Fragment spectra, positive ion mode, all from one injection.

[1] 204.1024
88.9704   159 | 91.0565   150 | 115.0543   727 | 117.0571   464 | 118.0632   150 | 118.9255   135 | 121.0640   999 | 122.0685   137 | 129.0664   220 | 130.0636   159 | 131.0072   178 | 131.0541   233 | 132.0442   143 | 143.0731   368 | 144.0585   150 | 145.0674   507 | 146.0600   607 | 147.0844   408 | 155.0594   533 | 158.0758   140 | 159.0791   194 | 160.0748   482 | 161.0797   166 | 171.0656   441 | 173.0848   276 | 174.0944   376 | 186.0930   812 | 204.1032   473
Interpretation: The ion is C12H14NO2+. Estimated probability 0.99. Retention time: 112 s.

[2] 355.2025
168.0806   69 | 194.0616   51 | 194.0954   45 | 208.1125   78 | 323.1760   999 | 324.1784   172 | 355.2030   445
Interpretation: The ion is C21H27N2O3+. Estimated probability 0.95. Retention time: 127 s.

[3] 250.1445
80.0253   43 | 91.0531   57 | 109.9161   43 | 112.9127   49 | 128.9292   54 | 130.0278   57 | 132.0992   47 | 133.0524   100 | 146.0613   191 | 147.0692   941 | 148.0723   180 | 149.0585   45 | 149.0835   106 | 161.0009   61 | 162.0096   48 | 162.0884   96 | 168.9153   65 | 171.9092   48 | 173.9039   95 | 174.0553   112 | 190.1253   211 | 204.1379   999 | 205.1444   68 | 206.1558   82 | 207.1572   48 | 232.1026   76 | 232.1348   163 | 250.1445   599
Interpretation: The ion is C14H20NO3+. Estimated probability 0.97. Retention time: 166 s.

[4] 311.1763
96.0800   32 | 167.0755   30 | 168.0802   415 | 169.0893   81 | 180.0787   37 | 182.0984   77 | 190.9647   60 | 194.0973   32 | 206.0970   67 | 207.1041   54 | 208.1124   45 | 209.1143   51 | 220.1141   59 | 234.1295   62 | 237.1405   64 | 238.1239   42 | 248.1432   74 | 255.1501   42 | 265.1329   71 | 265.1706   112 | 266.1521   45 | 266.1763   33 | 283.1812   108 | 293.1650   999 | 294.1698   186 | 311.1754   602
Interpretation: Likely formula C19H22N2O2 ([M+H]+, ion C19H23N2O2+). Estimated probability 0.92. Retention time: 173 s.

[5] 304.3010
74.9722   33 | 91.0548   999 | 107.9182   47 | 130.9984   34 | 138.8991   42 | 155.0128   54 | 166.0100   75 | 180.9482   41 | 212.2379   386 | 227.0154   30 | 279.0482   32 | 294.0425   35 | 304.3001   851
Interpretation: The ion is C21H38N+. Likely class: Benzene and substituted derivatives. Estimated probability 0.98. Retention time: 222 s.

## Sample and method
Instrument: Maxis II HD Bruker q-TOF
Study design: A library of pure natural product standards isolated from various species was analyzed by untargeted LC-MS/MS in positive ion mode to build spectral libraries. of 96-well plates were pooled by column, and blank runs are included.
Run type: standard
Project: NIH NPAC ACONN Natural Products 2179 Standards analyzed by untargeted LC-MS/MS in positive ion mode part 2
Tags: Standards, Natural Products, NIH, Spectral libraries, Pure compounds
